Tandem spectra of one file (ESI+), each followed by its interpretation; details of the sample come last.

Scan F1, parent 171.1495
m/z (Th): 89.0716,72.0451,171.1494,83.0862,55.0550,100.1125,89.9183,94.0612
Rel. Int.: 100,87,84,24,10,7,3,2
Ion C9H19N2O+, likely [M+H]+ of C9H18N2O; structure open. (p = 0.90). Elutes at 13.6 min.
Ranked candidates for C9H18N2O [M+H]+: 3-Cyclohexyl-1,1-dimethylurea, CN(C)C(=O)NC1CCCCC1 (28%); something else (72%)

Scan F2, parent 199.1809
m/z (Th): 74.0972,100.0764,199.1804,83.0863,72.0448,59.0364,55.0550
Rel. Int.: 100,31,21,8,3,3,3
Ion C11H23N2O+, likely [M+H]+ of C11H22N2O; structure open. (p = 0.96). Elutes at 13.8 min.
Ranked candidates for C11H22N2O [M+H]+: 3-cyclohexyl-1,1-diethylurea, CCN(CC)C(=O)NC1CCCCC1 (20%); something else (80%)

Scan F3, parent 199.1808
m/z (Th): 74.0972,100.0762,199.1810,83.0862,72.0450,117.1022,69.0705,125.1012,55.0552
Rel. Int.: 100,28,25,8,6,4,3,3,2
Ion C11H23N2O+, likely [M+H]+ of C11H22N2O; structure open. (p = 0.96). Elutes at 13.7 min.
Ranked candidates for C11H22N2O [M+H]+: 3-cyclohexyl-1,1-diethylurea, CCN(CC)C(=O)NC1CCCCC1 (20%); something else (80%)

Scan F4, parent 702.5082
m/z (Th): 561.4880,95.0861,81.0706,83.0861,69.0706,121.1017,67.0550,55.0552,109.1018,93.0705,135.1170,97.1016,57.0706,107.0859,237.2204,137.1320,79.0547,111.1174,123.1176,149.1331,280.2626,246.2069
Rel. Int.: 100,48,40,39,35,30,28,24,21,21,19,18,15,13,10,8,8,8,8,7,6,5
Fragments are those of a phosphatidylethanolamine. Mass fits PE 33:2, C38H72NO8P, as [M+H]+. Elutes at 13.7 min.

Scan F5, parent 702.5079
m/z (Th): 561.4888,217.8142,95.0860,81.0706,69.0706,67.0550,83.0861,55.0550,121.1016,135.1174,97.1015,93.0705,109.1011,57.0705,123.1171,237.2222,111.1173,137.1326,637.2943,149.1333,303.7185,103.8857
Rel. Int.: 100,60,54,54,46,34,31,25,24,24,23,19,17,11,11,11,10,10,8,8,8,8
Lipid: PE 33:2 (C38H72NO8P, [M+H]+). Elutes at 13.8 min.

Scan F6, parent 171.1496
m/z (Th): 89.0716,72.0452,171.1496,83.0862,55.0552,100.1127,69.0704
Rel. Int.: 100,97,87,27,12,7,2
Ion C9H19N2O+, likely [M+H]+ of C9H18N2O; structure open. (p = 0.90). Elutes at 13.9 min.
Ranked candidates for C9H18N2O [M+H]+: 3-Cyclohexyl-1,1-dimethylurea, CN(C)C(=O)NC1CCCCC1 (28%); something else (72%)

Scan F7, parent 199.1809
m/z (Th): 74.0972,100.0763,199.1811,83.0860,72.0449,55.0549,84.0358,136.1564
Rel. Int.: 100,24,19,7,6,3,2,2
Ion C11H23N2O+, likely [M+H]+ of C11H22N2O; structure open. (p = 0.96). Elutes at 14.1 min.
Ranked candidates for C11H22N2O [M+H]+: 3-cyclohexyl-1,1-diethylurea, CCN(CC)C(=O)NC1CCCCC1 (20%); something else (80%)

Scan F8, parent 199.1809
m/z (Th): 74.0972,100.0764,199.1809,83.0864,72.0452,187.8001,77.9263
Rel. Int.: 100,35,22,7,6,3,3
Ion C11H23N2O+, likely [M+H]+ of C11H22N2O; structure open. Likely class: Organic carbonic acids and derivatives. (p = 0.96). Elutes at 13.5 min.
Ranked candidates for C11H22N2O [M+H]+: 3-cyclohexyl-1,1-diethylurea, CCN(CC)C(=O)NC1CCCCC1 (20%); something else (80%)

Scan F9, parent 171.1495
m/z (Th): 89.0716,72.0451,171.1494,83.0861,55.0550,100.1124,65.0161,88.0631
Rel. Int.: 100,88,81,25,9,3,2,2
Ion C9H19N2O+, likely [M+H]+ of C9H18N2O; structure open. (p = 0.90). Elutes at 14.0 min.
Ranked candidates for C9H18N2O [M+H]+: 3-Cyclohexyl-1,1-dimethylurea, CN(C)C(=O)NC1CCCCC1 (28%); something else (72%)

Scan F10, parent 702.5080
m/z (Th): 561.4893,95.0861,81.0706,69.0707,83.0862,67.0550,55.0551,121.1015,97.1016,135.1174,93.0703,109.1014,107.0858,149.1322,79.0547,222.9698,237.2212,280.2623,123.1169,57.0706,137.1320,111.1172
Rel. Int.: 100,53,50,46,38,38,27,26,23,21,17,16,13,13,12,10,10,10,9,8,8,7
[M+H]+ of PE 33:2, C38H72NO8P (rule-based lipid annotation). Elutes at 13.6 min.

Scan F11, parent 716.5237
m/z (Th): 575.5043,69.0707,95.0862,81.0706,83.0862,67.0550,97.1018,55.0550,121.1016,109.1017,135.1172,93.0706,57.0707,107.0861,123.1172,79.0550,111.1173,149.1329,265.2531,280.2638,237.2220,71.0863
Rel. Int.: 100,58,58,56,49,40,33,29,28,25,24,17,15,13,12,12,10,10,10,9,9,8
[M+H]+ of PE 34:2, C39H74NO8P (rule-based lipid annotation). Only the total of carbons and double bonds is known. Elutes at 13.9 min.

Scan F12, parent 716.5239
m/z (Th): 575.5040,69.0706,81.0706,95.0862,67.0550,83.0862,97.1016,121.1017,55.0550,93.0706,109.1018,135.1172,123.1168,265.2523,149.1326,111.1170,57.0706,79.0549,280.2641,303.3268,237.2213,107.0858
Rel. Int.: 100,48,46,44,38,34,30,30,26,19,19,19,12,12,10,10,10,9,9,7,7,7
Lipid: PE 34:2 (C39H74NO8P, [M+H]+). Elutes at 13.6 min.

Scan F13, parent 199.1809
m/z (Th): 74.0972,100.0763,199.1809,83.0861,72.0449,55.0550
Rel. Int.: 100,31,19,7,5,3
Ion C11H23N2O+, likely [M+H]+ of C11H22N2O; structure open. Likely class: Organic carbonic acids and derivatives. (p = 0.96). Elutes at 13.7 min.
Ranked candidates for C11H22N2O [M+H]+: 3-cyclohexyl-1,1-diethylurea, CCN(CC)C(=O)NC1CCCCC1 (20%); something else (80%)

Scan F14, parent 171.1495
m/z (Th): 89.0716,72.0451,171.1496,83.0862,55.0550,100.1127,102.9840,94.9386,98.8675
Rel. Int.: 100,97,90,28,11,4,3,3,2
Ion C9H19N2O+, likely [M+H]+ of C9H18N2O; structure open. (p = 0.90). Elutes at 14.1 min.
Ranked candidates for C9H18N2O [M+H]+: 3-Cyclohexyl-1,1-dimethylurea, CN(C)C(=O)NC1CCCCC1 (28%); something else (72%)

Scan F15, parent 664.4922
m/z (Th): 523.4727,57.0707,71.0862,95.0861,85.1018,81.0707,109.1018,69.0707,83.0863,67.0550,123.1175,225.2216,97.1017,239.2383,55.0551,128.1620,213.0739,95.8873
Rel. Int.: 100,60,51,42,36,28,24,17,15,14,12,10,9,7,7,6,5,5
Fragments are those of a phosphatidylethanolamine. Mass fits PE 30:0, C35H70NO8P, as [M+H]+. Only the total of carbons and double bonds is known. Elutes at 13.5 min.

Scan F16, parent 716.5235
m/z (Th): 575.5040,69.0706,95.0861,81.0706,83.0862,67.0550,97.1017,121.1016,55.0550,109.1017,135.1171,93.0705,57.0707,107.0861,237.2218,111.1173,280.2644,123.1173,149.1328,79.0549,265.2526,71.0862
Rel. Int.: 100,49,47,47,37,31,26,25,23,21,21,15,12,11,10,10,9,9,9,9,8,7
phosphatidylethanolamine; PE 34:2; C39H74NO8P; [M+H]+. Sum composition; the individual chains are not resolved. Elutes at 14.0 min.

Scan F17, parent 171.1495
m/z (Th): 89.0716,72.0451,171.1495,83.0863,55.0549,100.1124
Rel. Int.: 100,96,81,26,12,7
Ion C9H19N2O+, likely [M+H]+ of C9H18N2O; structure open. (p = 0.90). Elutes at 13.8 min.
Ranked candidates for C9H18N2O [M+H]+: 3-Cyclohexyl-1,1-dimethylurea, CN(C)C(=O)NC1CCCCC1 (28%); something else (72%)

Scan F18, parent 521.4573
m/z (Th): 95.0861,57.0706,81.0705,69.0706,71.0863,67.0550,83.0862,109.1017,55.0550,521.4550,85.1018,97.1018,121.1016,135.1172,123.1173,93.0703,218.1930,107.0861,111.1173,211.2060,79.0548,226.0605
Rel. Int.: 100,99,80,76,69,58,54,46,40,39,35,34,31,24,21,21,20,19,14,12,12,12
Ion C33H61O4+, likely [M+H-H2O]+ of C33H62O5; structure open. Likely class: Glycerolipids. (p = 0.93). Elutes at 14.0 min.

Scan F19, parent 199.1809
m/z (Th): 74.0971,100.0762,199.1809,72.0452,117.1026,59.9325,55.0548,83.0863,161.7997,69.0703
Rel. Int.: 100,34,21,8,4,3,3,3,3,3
Ion C11H23N2O+, likely [M+H]+ of C11H22N2O; structure open. Likely class: Organic carbonic acids and derivatives. (p = 0.96). Elutes at 13.9 min.
Ranked candidates for C11H22N2O [M+H]+: 3-cyclohexyl-1,1-diethylurea, CCN(CC)C(=O)NC1CCCCC1 (20%); something else (80%)

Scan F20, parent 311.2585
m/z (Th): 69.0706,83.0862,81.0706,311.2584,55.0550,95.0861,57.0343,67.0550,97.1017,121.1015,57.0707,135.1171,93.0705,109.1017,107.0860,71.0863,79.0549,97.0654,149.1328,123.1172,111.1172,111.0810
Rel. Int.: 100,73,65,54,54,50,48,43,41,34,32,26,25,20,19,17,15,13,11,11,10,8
The ion is C19H35O3+. (p = 1.00). Elutes at 14.1 min.

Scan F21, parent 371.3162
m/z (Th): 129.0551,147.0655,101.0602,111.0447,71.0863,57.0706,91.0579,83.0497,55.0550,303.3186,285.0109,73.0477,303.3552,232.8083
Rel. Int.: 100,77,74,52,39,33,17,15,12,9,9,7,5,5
Level 2: Di(2-ethylhexyl) adipate | C22H42O4 | [M+H]+ | CCCCC(CC)COC(=O)CCCCC(=O)OCC(CC)CCCC. Elutes at 13.5 min.

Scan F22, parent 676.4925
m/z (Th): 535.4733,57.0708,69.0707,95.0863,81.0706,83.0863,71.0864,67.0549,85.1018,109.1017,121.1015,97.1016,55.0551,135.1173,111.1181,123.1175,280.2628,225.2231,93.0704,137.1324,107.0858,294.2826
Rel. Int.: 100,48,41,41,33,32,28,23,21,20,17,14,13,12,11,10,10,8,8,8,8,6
PE 31:1, C36H70NO8P, [M+H]+; phosphatidylethanolamine by its class-specific fragments. Elutes at 13.5 min.

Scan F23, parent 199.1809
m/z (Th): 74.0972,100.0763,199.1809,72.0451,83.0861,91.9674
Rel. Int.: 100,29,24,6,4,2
Ion C11H23N2O+, likely [M+H]+ of C11H22N2O; structure open. (p = 0.96). Elutes at 14.0 min.
Ranked candidates for C11H22N2O [M+H]+: 3-cyclohexyl-1,1-diethylurea, CCN(CC)C(=O)NC1CCCCC1 (20%); something else (80%)

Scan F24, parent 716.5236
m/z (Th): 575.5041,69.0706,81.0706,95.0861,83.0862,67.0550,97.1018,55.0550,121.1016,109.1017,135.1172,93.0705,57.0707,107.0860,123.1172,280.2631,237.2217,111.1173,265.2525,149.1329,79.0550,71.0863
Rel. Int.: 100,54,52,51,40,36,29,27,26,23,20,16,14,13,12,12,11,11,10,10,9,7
phosphatidylethanolamine; PE 34:2; C39H74NO8P; [M+H]+. Sum composition; the individual chains are not resolved. Elutes at 14.1 min.

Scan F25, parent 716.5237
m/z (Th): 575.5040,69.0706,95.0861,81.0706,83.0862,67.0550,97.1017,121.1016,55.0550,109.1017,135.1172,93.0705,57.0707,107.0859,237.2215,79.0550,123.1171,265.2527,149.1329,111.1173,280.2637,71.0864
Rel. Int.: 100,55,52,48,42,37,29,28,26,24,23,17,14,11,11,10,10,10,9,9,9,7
Level 3: PE 34:2 | C39H74NO8P | [M+H]+. Elutes at 13.7 min.

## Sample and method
Organism: Synechococcus elongatus
MS platform: Q Exactive HF
Study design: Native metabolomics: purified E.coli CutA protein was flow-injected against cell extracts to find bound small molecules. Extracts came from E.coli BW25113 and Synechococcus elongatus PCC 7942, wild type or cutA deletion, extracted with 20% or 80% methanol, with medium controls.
Preparation in this study: Cell pellets from exponentially growing cultures extracted with 20% or 80% MeOH; CutA protein flow-injected with extract; Q Exactive HF.
Treatment: CutA protein flow injection
Extract: 80% methanol
Genotype: wild type
Project: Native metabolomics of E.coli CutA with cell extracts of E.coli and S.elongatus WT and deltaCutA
Tags: CutA, native metabolomics
